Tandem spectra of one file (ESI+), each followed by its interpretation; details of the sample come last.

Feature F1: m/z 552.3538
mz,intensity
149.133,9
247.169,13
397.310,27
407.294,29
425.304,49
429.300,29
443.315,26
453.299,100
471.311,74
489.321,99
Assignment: Ion C30H50NO8+, likely [M+NH4]+ of C30H46O8; structure open. Confidence 0.97. It comes off at 6.9 min.

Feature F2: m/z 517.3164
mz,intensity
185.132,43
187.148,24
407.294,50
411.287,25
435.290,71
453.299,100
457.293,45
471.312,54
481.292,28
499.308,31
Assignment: Ion C30H45O7+, likely [M+H]+ of C30H44O7; structure open. Confidence 0.93. It comes off at 7.0 min.

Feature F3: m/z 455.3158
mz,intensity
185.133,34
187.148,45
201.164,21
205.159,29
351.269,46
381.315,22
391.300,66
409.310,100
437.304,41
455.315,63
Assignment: The ion is C29H43O4+. Confidence 1.00. It comes off at 7.0 min.

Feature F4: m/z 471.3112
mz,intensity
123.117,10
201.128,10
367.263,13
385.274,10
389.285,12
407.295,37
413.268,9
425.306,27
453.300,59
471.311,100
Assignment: The ion is C29H43O5+. Confidence 1.00. It comes off at 7.0 min.

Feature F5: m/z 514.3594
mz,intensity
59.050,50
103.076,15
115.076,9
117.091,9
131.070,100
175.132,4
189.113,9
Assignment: Ion C24H52NO10+, likely [M+NH4]+ of C24H48O10; structure open. Confidence 0.98. It comes off at 6.8 min.
Structure candidates for C24H48O10 [M+NH4]+, most likely first: CC(O)COC(C)COC(C)COC(C)COC(C)COC(C)COC(C)COC(C)C(=O)O (in silico) (0.16); CC(O)COC(C)COC(C)COC(C)C(=O)OC(C)COC(C)COC(C)COC(C)CO (0.08); CC(O)COC(C)COC(C)COC(C)COC(C)COC(C)COC(C)COCCC(=O)O (0.04); not listed (0.72)

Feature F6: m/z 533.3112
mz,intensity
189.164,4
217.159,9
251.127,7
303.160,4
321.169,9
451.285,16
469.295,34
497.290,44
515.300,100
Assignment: Ion C30H45O8+, likely [M+H]+ of C30H44O8; structure open. Confidence 0.89. It comes off at 7.0 min.

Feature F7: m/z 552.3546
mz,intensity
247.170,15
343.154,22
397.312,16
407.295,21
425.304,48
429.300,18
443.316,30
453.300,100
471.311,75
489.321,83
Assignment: Ion C30H50NO8+, likely [M+NH4]+ of C30H46O8; structure open. Confidence 0.95. It comes off at 6.9 min.

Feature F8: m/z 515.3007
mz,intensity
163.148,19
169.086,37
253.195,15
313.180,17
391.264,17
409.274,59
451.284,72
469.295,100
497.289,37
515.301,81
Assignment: The ion is C30H43O7+. Confidence 1.00. It comes off at 7.0 min.

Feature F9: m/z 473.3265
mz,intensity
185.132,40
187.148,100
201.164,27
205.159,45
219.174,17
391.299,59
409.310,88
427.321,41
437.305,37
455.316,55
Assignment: The ion is C29H45O5+. Likely class: Prenol lipids. Confidence 1.00. It comes off at 6.8 min.

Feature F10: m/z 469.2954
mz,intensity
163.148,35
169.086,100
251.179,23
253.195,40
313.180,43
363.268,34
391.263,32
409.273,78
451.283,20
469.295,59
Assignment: The ion is C29H41O5+. Confidence 0.99. It comes off at 7.0 min.

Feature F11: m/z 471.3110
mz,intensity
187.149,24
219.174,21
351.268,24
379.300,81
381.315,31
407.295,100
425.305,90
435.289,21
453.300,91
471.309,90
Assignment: The ion is C29H43O5+. Confidence 1.00. It comes off at 6.9 min.

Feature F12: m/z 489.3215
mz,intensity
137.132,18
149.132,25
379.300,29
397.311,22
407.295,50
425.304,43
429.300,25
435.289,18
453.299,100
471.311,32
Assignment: The ion is C29H45O6+. Confidence 1.00. It comes off at 6.9 min.

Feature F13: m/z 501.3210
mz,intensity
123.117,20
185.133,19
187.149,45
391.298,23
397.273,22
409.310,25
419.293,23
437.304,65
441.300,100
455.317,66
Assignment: The ion is C30H45O6+. Confidence 1.00. It comes off at 7.0 min.

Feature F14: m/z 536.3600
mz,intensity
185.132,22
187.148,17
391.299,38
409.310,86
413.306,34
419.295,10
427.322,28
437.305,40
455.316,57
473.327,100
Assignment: Ion C30H50NO7+, likely [M+NH4]+ of C30H46O7; structure open. Confidence 0.99. It comes off at 7.0 min.

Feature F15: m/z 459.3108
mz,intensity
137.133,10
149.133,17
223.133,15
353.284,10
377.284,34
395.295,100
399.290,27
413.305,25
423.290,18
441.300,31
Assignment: The ion is C28H43O5+. Confidence 1.00. It comes off at 7.0 min.

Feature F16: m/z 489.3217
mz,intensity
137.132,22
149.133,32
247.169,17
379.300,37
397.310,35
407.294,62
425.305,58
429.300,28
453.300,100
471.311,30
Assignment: The ion is C29H45O6+. Confidence 1.00. It comes off at 6.9 min.

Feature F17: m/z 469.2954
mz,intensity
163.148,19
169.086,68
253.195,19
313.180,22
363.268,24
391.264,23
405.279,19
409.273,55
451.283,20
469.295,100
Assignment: The ion is C29H41O5+. Confidence 0.99. It comes off at 7.0 min.

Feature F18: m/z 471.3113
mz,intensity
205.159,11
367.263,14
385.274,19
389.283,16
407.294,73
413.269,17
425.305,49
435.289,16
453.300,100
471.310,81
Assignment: The ion is C29H43O5+. Confidence 1.00. It comes off at 7.0 min.

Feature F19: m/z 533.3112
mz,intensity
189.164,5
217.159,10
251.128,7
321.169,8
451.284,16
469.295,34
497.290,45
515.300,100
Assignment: Ion C30H45O8+, likely [M+H]+ of C30H44O8; structure open. Confidence 0.89. It comes off at 7.0 min.

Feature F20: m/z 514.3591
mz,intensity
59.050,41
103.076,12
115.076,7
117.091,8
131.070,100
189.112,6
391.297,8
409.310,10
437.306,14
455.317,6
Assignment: Ion C24H52NO10+, likely [M+NH4]+ of C24H48O10; structure open. Confidence 0.94. It comes off at 6.8 min.
Structure candidates for C24H48O10 [M+NH4]+, most likely first: CC(O)COC(C)COC(C)COC(C)COC(C)COC(C)COC(C)COC(C)C(=O)O (in silico) (0.16); CC(O)COC(C)COC(C)COC(C)C(=O)OC(C)COC(C)COC(C)COC(C)CO (0.08); CC(O)COC(C)COC(C)COC(C)COC(C)COC(C)COC(C)COCCC(=O)O (0.04); not listed (0.72)

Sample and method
Sample origin: Theobroma cacao
Instrument: Orbitrap Fusion
Setting: botanical garden, adult live plants
Material: leaf
Project: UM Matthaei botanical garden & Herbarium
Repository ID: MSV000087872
